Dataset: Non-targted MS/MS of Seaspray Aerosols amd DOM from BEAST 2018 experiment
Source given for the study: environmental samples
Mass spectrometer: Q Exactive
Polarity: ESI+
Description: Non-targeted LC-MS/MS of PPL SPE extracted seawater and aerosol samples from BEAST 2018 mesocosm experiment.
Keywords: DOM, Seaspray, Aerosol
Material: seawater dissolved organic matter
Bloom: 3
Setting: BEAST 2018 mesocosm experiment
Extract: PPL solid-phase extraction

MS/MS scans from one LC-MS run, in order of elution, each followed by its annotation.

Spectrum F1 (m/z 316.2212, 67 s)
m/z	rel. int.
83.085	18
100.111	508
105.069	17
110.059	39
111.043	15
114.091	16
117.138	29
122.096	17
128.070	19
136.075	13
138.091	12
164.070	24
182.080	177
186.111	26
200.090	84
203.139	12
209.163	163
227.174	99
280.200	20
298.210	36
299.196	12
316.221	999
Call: Tentative composition C15H30N3O4+. Estimated probability 0.73.
Peak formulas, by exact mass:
  316.221 = C15H30N3O4+ precursor
  298.210 = C15H28N3O3+ loss of H2O
  227.174 = C12H23N2O2+ loss of C3H7NO2
  209.163 = C12H21N2O+ loss of C3H9NO3
  200.090 = C9H14NO4+ loss of C6H16N2
  186.111 = C9H16NO3+ loss of C6H14N2O
  164.070 = C9H10NO2+ loss of C6H20N2O2
  117.138 = C6H17N2+ loss of C9H13NO4
  110.059 = C6H8NO+
  100.111 = C6H14N+

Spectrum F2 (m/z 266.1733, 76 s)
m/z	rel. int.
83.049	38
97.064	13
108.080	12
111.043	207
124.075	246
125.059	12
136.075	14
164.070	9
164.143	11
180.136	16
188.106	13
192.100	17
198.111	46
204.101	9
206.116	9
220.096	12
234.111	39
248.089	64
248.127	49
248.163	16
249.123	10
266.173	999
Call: The ion is C15H24NO3+. Estimated probability 0.99.
Peak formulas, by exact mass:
  266.173 = C15H24NO3+ precursor
  248.163 = C15H22NO2+ loss of H2O
  198.111 = C10H16NO3+ loss of C5H8
  192.100 = C11H14NO2+ loss of C4H10O
  188.106 = C12H14NO+ loss of C3H10O2
  180.136 = C11H18NO+ loss of C4H6O2
  164.143 = C11H18N+ loss of C4H6O3
  136.075 = C8H10NO+ loss of C7H14O2
  125.059 = C7H9O2+ loss of C8H15NO
  124.075 = C7H10NO+ loss of C8H14O2
  111.043 = C6H7O2+ loss of C9H17NO
  108.080 = C7H10N+ loss of C8H14O3
  97.064 = C6H9O+ loss of C9H15NO2
  83.049 = C5H7O+ loss of C10H17NO2

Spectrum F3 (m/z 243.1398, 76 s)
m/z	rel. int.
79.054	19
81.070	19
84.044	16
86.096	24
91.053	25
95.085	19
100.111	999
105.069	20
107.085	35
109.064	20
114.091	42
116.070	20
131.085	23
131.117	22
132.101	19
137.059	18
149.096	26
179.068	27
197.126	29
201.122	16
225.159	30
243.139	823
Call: Unassigned.

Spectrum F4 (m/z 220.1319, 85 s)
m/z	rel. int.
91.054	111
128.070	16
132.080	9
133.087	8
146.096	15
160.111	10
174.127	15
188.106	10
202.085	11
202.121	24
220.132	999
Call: Likely formula C13H17NO2 ([M+H]+, ion C13H18NO2+). Estimated probability 0.94.
Possible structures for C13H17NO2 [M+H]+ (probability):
  1-benzylpiperidine-3-carboxylic acid, O=C(O)C1CCCN(Cc2ccccc2)C1 0.39
  other 0.61
Peak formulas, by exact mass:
  220.132 = C13H18NO2+ precursor
  202.121 = C13H16NO+ loss of H2O
  188.106 = C12H14NO+ loss of CH4O
  174.127 = C12H16N+ loss of CH2O2
  160.111 = C11H14N+ loss of C2H4O2
  146.096 = C10H12N+ loss of C3H6O2
  132.080 = C9H10N+ loss of C4H8O2
  128.070 = C6H10NO2+ loss of C7H8
  91.054 = C7H7+ loss of C6H11NO2

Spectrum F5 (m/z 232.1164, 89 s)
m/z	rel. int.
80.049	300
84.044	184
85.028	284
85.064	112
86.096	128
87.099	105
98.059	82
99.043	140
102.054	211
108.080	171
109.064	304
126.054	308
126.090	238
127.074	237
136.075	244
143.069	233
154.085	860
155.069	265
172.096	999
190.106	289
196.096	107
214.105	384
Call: Likely formula C10H17NO5 ([M+H]+, ion C10H18NO5+). Estimated probability 0.87.
Peak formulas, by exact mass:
  214.105 = C10H16NO4+ loss of H2O
  196.096 = C10H14NO3+ loss of 2 H2O
  190.106 = C8H16NO4+ loss of C2H2O
  172.096 = C8H14NO3+ loss of C2H4O2
  155.069 = C8H11O3+ loss of C2H7NO2
  154.085 = C8H12NO2+ loss of C2H6O3
  143.069 = C7H11O3+ loss of C3H7NO2
  136.075 = C8H10NO+ loss of C2H8O4
  127.074 = C7H11O2+ loss of C3H7NO3
  126.090 = C7H12NO+ loss of C3H6O4
  126.054 = C6H8NO2+ loss of C4H10O3
  109.064 = C7H9O+ loss of C3H9NO4
  108.080 = C7H10N+ loss of C3H8O5
  102.054 = C4H8NO2+ loss of C6H10O3
  99.043 = C5H7O2+ loss of C5H11NO3
  98.059 = C5H8NO+ loss of C5H10O4
  86.096 = C5H12N+ loss of C5H6O5
  85.064 = C5H9O+ loss of C5H9NO4
  85.028 = C4H5O2+ loss of C6H13NO3
  84.044 = C4H6NO+ loss of C6H12O4
  80.049 = C5H6N+ loss of C5H12O5

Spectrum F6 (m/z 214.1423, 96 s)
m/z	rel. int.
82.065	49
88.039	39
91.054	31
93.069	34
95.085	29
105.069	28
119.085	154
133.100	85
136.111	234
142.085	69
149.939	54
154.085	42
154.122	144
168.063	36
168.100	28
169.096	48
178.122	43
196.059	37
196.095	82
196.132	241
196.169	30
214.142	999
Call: The ion is C11H20NO3+. Estimated probability 1.00.
Peak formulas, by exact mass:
  214.142 = C11H20NO3+ precursor
  196.132 = C11H18NO2+ loss of H2O
  178.122 = C11H16NO+ loss of 2 H2O
  168.100 = C9H14NO2+ loss of C2H6O
  154.122 = C9H16NO+ loss of C2H4O2
  154.085 = C8H12NO2+ loss of C3H8O
  142.085 = C7H12NO2+ loss of C4H8O
  136.111 = C9H14N+ loss of C2H6O3
  133.100 = C10H13+ loss of CH7NO3
  119.085 = C9H11+ loss of C2H9NO3
  105.069 = C8H9+ loss of C3H11NO3
  95.085 = C7H11+ loss of C4H9NO3
  93.069 = C7H9+ loss of C4H11NO3
  91.054 = C7H7+ loss of C4H13NO3
  88.039 = C3H6NO2+ loss of C8H14O
  82.065 = C5H8N+ loss of C6H12O3

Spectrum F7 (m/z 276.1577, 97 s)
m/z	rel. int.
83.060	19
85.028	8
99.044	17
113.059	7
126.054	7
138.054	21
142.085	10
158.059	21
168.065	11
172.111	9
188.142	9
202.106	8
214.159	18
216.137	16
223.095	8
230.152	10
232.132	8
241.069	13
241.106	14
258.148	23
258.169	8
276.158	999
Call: Likely formula C16H21NO3 ([M+H]+, ion C16H22NO3+). Estimated probability 0.71.
Possible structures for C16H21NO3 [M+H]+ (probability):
  Annotine, CC12CC34C5CCCN3CC=CC4(O)C1CC5OC2=O 0.42
  O=C1CC2=C(CCCN3CCC4=CCC(O)CC423)CO1 0.16
  other 0.42
Peak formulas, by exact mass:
  276.158 = C16H22NO3+ precursor
  258.148 = C16H20NO2+ loss of H2O
  232.132 = C14H18NO2+ loss of C2H4O
  230.152 = C15H20NO+ loss of CH2O2
  216.137 = C14H18NO+ loss of C2H4O2
  214.159 = C15H20N+ loss of CH2O3
  188.142 = C13H18N+ loss of C3H4O3
  172.111 = C12H14N+ loss of C4H8O3
  168.065 = C8H10NO3+ loss of C8H12
  158.059 = C10H8NO+ loss of C6H14O2
  142.085 = C7H12NO2+ loss of C9H10O
  138.054 = C7H8NO2+ loss of C9H14O
  126.054 = C6H8NO2+ loss of C10H14O
  113.059 = C6H9O2+ loss of C10H13NO
  99.044 = C5H7O2+ loss of C11H15NO
  85.028 = C4H5O2+ loss of C12H17NO

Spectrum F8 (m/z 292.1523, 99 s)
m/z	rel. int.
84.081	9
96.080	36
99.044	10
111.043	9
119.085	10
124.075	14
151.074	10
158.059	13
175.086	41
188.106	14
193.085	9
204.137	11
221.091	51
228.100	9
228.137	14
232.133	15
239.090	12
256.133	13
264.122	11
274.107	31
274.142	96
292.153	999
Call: The ion is C16H22NO4+. Estimated probability 1.00.
Peak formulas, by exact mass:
  292.153 = C16H22NO4+ precursor
  274.142 = C16H20NO3+ loss of H2O
  256.133 = C16H18NO2+ loss of 2 H2O
  232.133 = C14H18NO2+ loss of C2H4O2
  228.137 = C15H18NO+ loss of CH2O2 + H2O
  228.100 = C14H14NO2+ loss of C2H8O2
  204.137 = C13H18NO+ loss of C3H4O3
  193.085 = C11H13O3+ loss of C5H9NO
  188.106 = C12H14NO+ loss of C4H8O3
  158.059 = C10H8NO+ loss of C6H14O3
  151.074 = C9H11O2+ loss of C7H11NO2
  124.075 = C7H10NO+ loss of C9H12O3
  119.085 = C9H11+ loss of C7H11NO4
  111.043 = C6H7O2+ loss of C10H15NO2
  99.044 = C5H7O2+ loss of C11H15NO2
  96.080 = C6H10N+ loss of C10H12O4
  84.081 = C5H10N+

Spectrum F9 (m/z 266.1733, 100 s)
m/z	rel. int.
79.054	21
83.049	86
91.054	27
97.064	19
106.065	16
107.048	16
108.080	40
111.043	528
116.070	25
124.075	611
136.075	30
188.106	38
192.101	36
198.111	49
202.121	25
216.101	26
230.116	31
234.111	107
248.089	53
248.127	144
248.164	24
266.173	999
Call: The ion is C15H24NO3+. Estimated probability 0.99.
Peak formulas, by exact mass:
  266.173 = C15H24NO3+ precursor
  202.121 = C13H16NO+ loss of C2H8O2
  198.111 = C10H16NO3+ loss of C5H8
  192.101 = C11H14NO2+ loss of C4H10O
  188.106 = C12H14NO+ loss of C3H10O2
  136.075 = C8H10NO+ loss of C7H14O2
  124.075 = C7H10NO+ loss of C8H14O2
  116.070 = C5H10NO2+ loss of C10H14O
  111.043 = C6H7O2+ loss of C9H17NO
  108.080 = C7H10N+ loss of C8H14O3
  91.054 = C7H7+ loss of C8H17NO3
  83.049 = C5H7O+ loss of C10H17NO2

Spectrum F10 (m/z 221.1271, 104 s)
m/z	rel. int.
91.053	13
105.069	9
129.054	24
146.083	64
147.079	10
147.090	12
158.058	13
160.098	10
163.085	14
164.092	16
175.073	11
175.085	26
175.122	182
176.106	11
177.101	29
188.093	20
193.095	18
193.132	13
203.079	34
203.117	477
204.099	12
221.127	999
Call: The ion is C12H17N2O2+. Estimated probability 1.00.
Peak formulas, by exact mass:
  221.127 = C12H17N2O2+ precursor
  203.117 = C12H15N2O+ loss of H2O
  177.101 = C10H13N2O+ loss of C2H4O
  175.122 = C11H15N2+ loss of CH2O2
  175.085 = C10H11N2O+ loss of C2H6O
  146.083 = C9H10N2+•

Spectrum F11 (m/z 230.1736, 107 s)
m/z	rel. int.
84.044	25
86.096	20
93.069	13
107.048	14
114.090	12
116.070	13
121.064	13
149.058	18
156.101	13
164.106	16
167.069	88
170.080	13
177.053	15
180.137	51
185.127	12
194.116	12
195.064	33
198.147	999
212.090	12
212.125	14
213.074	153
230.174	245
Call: The ion is C12H24NO3+. Estimated probability 0.99.
Peak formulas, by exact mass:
  230.174 = C12H24NO3+ precursor
  198.147 = C11H20NO2+ loss of CH4O
  180.137 = C11H18NO+ loss of CH6O2

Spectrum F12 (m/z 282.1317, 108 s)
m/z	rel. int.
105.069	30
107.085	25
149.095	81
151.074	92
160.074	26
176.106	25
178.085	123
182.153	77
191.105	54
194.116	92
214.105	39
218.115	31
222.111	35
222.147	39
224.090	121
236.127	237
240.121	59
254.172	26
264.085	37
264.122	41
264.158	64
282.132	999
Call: Likely formula C14H19NO5 ([M+H]+, ion C14H20NO5+). Estimated probability 0.93.
Possible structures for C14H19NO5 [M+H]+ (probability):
  CC(=O)C=CC=C(C)C1CNC(C(=O)O)C1CC(=O)O (in silico) 0.22
  other 0.78
Peak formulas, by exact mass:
  282.132 = C14H20NO5+ precursor
  264.122 = C14H18NO4+ loss of H2O
  240.121 = C12H18NO4+ loss of C2H2O
  236.127 = C13H18NO3+ loss of CH2O2
  224.090 = C11H14NO4+ loss of C3H6O
  222.111 = C12H16NO3+ loss of C2H4O2
  214.105 = C10H16NO4+ loss of C4H4O
  194.116 = C11H16NO2+ loss of C3H4O3
  191.105 = C12H15O2+ loss of C2H5NO3
  182.153 = C11H20NO+ loss of C3O4
  178.085 = C10H12NO2+ loss of C4H8O3
  176.106 = C11H14NO+ loss of C3H6O4
  160.074 = C10H10NO+ loss of C4H10O4
  151.074 = C9H11O2+ loss of C5H9NO3
  149.095 = C10H13O+ loss of C4H7NO4
  107.085 = C8H11+ loss of C6H9NO5
  105.069 = C8H9+ loss of C6H11NO5

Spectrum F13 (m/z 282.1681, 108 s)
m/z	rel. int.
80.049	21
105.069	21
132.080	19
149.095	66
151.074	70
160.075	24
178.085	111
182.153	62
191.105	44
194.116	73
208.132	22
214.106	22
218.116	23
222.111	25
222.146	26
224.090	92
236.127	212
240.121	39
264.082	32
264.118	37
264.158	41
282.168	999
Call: The ion is C15H24NO4+. Estimated probability 1.00.
Peak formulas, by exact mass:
  282.168 = C15H24NO4+ precursor
  264.158 = C15H22NO3+ loss of H2O
  240.121 = C12H18NO4+ loss of C3H6
  236.127 = C13H18NO3+ loss of C2H6O
  224.090 = C11H14NO4+ loss of C4H10
  222.111 = C12H16NO3+ loss of C3H8O
  218.116 = C13H16NO2+ loss of C2H8O2
  214.106 = C10H16NO4+ loss of C5H8
  208.132 = C12H18NO2+ loss of C3H6O2
  194.116 = C11H16NO2+ loss of C4H8O2
  191.105 = C12H15O2+ loss of C3H9NO2
  182.153 = C11H20NO+ loss of C4H4O3
  178.085 = C10H12NO2+ loss of C5H12O2
  151.074 = C9H11O2+ loss of C6H13NO2
  149.095 = C10H13O+ loss of C5H11NO3
  132.080 = C9H10N+ loss of C6H14O4
  105.069 = C8H9+ loss of C7H15NO4
  80.049 = C5H6N+

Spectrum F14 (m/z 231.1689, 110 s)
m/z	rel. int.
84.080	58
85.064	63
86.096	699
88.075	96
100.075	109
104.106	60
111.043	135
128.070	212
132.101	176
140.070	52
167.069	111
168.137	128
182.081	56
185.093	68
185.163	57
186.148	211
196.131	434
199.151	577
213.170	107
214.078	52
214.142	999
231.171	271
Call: The ion is C11H23N2O3+. Class: Fatty Acyls. Estimated probability 1.00.
Possible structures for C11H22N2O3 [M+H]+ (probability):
  NC(=O)CCCCC(=O)NCCCCCO (in silico) 0.14
  other 0.86
Peak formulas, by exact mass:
  231.171 = C11H23N2O3+ precursor
  214.142 = C11H20NO3+ loss of NH3
  196.131 = C11H18NO2+ loss of H2O + NH3
  186.148 = C10H20NO2+ loss of CH3NO
  185.163 = C10H21N2O+ loss of CH2O2
  168.137 = C10H18NO+ loss of CH5NO2
  132.101 = C6H14NO2+ loss of C5H9NO
  128.070 = C6H10NO2+ loss of C5H13NO
  111.043 = C6H7O2+ loss of C5H16N2O
  104.106 = C5H14NO+ loss of C6H9NO2
  100.075 = C5H10NO+ loss of C6H13NO2
  88.075 = C4H10NO+ loss of C7H13NO2
  86.096 = C5H12N+ loss of C6H11NO3
  85.064 = C5H9O+ loss of C6H14N2O2
  84.080 = C5H10N+ loss of C6H13NO3

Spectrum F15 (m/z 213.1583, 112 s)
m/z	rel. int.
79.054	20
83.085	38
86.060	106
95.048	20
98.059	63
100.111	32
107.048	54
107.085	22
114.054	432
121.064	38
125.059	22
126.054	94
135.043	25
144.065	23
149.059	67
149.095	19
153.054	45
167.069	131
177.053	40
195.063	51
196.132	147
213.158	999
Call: The ion is C11H21N2O2+. Estimated probability 1.00.
Peak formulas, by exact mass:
  213.158 = C11H21N2O2+ precursor
  196.132 = C11H18NO2+ loss of NH3
  149.095 = C10H13O+ loss of CH8N2O
  126.054 = C6H8NO2+ loss of C5H13N
  125.059 = C7H9O2+ loss of C4H12N2
  121.064 = C8H9O+ loss of C3H12N2O
  114.054 = C5H8NO2+ loss of C6H13N
  107.085 = C8H11+ loss of C3H10N2O2
  107.048 = C7H7O+ loss of C4H14N2O
  100.111 = C6H14N+ loss of C5H7NO2
  98.059 = C5H8NO+ loss of C6H13NO
  95.048 = C6H7O+ loss of C5H14N2O
  86.060 = C4H8NO+ loss of C7H13NO
  83.085 = C6H11+ loss of C5H10N2O2
  79.054 = C6H7+ loss of C5H14N2O2

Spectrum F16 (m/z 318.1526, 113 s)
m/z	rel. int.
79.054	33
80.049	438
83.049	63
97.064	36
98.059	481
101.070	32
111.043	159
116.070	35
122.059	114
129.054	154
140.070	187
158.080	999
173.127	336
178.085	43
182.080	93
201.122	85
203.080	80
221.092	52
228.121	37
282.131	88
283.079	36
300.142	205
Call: The ion is C14H24NO7+. Estimated probability 1.00.
Peak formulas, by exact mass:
  300.142 = C14H22NO6+ loss of H2O
  282.131 = C14H20NO5+ loss of 2 H2O
  182.080 = C9H12NO3+ loss of C5H12O4
  158.080 = C7H12NO3+ loss of C7H12O4
  140.070 = C7H10NO2+ loss of C7H14O5
  129.054 = C6H9O3+ loss of C8H15NO4
  122.059 = C7H8NO+ loss of C7H16O6
  111.043 = C6H7O2+
  98.059 = C5H8NO+
  83.049 = C5H7O+
  80.049 = C5H6N+

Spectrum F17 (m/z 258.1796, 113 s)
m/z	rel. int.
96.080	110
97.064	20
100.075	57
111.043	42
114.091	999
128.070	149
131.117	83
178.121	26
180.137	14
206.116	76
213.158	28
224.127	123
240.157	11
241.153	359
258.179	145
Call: Likely formula C12H23N3O3 ([M+H]+, ion C12H24N3O3+). Class: Fatty Acyls. Estimated probability 0.97.
Possible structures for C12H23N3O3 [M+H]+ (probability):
  NC(=O)CCCCCNC(=O)CCCCC(N)=O (in silico) 0.18
  other 0.82
Peak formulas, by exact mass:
  258.179 = C12H24N3O3+ precursor
  241.153 = C12H21N2O3+ loss of NH3
  131.117 = C6H15N2O+ loss of C6H9NO2
  128.070 = C6H10NO2+ loss of C6H14N2O
  114.091 = C6H12NO+ loss of C6H12N2O2
  111.043 = C6H7O2+ loss of C6H17N3O
  100.075 = C5H10NO+ loss of C7H14N2O2
  96.080 = C6H10N+ loss of C6H14N2O3

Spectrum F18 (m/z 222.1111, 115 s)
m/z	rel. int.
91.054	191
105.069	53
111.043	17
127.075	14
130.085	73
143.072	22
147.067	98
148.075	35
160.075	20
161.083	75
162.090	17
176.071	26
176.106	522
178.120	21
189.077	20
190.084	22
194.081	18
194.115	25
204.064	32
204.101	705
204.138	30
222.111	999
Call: The ion is C12H16NO3+. Estimated probability 1.00.
Peak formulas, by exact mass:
  222.111 = C12H16NO3+ precursor
  204.101 = C12H14NO2+ loss of H2O
  176.106 = C11H14NO+ loss of CH2O2
  161.083 = C10H11NO+•
  148.075 = C9H10NO+ loss of C3H6O2
  147.067 = C9H9NO+•
  130.085 = C6H12NO2+ loss of C6H4O
  105.069 = C8H9+ loss of C4H7NO3
  91.054 = C7H7+ loss of C5H9NO3

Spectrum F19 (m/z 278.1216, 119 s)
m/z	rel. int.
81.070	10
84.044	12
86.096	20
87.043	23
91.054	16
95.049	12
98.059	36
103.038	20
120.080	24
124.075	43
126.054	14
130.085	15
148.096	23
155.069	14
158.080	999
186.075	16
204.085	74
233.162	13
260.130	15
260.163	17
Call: Likely formula C11H19NO7 ([M+H]+, ion C11H20NO7+). Class: Carboxylic acids and derivatives. Estimated probability 0.97.
Peak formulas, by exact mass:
  204.085 = C8H14NO5+ loss of C3H6O2
  158.080 = C7H12NO3+ loss of C4H8O4
  124.075 = C7H10NO+ loss of C4H10O6

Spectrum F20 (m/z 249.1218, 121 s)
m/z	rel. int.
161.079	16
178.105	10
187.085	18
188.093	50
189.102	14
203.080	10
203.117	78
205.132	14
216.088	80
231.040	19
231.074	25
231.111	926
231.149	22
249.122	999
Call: Likely formula C13H16N2O3 ([M+H]+, ion C13H17N2O3+). Estimated probability 0.90.
Possible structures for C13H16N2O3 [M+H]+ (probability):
  Cc1c(N)c(O)c2c(C)c3n(c2c1O)CCC3O 0.05
  Cc1c(CO)c2c(n1C)C(=O)C=C(N(C)C)C2=O 0.05
  CC1=C(N2CC2)C(=O)C(CCO)=C(N2CC2)C1=O 0.03
  other 0.87
Peak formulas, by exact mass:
  249.122 = C13H17N2O3+ precursor
  231.111 = C13H15N2O2+ loss of H2O
  203.117 = C12H15N2O+ loss of CH2O2

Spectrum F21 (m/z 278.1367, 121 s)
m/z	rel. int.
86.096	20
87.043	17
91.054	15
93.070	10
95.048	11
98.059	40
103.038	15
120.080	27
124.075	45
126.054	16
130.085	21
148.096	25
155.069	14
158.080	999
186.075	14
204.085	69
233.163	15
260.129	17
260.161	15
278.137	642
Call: Tentative composition C15H20NO4+. Estimated probability 0.85.
Peak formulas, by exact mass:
  278.137 = C15H20NO4+ precursor
  158.080 = C7H12NO3+ loss of C8H8O
  124.075 = C7H10NO+ loss of C8H10O3
  98.059 = C5H8NO+ loss of C10H12O3

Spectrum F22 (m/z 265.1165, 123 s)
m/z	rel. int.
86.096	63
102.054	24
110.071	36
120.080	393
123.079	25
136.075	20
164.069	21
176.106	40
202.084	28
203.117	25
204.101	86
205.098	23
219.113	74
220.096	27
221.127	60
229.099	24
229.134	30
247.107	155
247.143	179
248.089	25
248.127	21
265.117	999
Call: The ion is C13H17N2O4+. Estimated probability 0.99.
Peak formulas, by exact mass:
  265.117 = C13H17N2O4+ precursor
  247.107 = C13H15N2O3+ loss of H2O
  221.127 = C12H17N2O2+ loss of CO2
  220.096 = C12H14NO3+ loss of CH3NO
  204.101 = C12H14NO2+ loss of CH3NO2
  203.117 = C12H15N2O+ loss of CH2O3
  202.084 = C12H12NO2+ loss of CH5NO2
  176.106 = C11H14NO+ loss of C2H3NO3
  164.069 = C9H10NO2+ loss of C4H7NO2
  136.075 = C8H10NO+ loss of C5H7NO3
  123.079 = C8H11O+ loss of C5H6N2O3
  120.080 = C8H10N+ loss of C5H7NO4
  102.054 = C4H8NO2+ loss of C9H9NO2
  86.096 = C5H12N+ loss of C8H5NO4

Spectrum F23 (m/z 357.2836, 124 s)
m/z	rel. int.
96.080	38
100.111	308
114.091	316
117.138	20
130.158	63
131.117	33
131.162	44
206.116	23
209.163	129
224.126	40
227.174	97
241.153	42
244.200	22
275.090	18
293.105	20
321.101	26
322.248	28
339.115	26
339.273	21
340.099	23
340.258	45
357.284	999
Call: Likely formula C18H36N4O3 ([M+H]+, ion C18H37N4O3+). Estimated probability 0.96.
Peak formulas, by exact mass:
  357.284 = C18H37N4O3+ precursor
  340.258 = C18H34N3O3+ loss of NH3
  339.273 = C18H35N4O2+ loss of H2O
  244.200 = C12H26N3O2+ loss of C6H11NO
  241.153 = C12H21N2O3+ loss of C6H16N2
  227.174 = C12H23N2O2+ loss of C6H14N2O
  209.163 = C12H21N2O+ loss of C6H16N2O2
  131.117 = C6H15N2O+
  130.158 = C8H20N+
  117.138 = C6H17N2+
  114.091 = C6H12NO+
  100.111 = C6H14N+
  96.080 = C6H10N+

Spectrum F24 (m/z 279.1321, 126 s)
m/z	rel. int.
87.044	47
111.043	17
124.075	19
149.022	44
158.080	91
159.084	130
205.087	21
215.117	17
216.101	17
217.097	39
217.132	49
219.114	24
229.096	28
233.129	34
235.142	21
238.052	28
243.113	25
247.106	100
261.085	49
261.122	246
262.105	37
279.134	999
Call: The ion is C14H19N2O4+. Estimated probability 0.95.
Peak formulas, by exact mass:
  279.134 = C14H19N2O4+ precursor
  261.122 = C14H17N2O3+ loss of H2O
  247.106 = C13H15N2O3+ loss of CH4O
  235.142 = C13H19N2O2+ loss of CO2
  229.096 = C13H13N2O2+ loss of CH6O2
  217.132 = C13H17N2O+ loss of CH2O3
  216.101 = C13H14NO2+ loss of CH5NO2
  215.117 = C13H15N2O+ loss of CH2O2 + H2O
  158.080 = C7H12NO3+ loss of C7H7NO
  149.022 = C8H5O3+ loss of C6H14N2O
  124.075 = C7H10NO+ loss of C7H9NO3
  111.043 = C6H7O2+ loss of C8H12N2O2
  87.044 = C4H7O2+ loss of C10H12N2O2

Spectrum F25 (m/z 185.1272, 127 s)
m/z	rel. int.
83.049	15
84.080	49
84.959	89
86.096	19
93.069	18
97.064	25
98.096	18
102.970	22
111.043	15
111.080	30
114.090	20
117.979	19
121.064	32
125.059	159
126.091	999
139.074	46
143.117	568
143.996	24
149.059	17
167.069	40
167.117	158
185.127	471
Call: The ion is C9H17N2O2+. Estimated probability 1.00.
Peak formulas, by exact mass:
  185.127 = C9H17N2O2+ precursor
  167.117 = C9H15N2O+ loss of H2O
  143.117 = C7H15N2O+ loss of C2H2O
  139.074 = C8H11O2+ loss of CH6N2
  126.091 = C7H12NO+ loss of C2H5NO
  125.059 = C7H9O2+ loss of C2H8N2
  84.080 = C5H10N+ loss of C4H7NO2
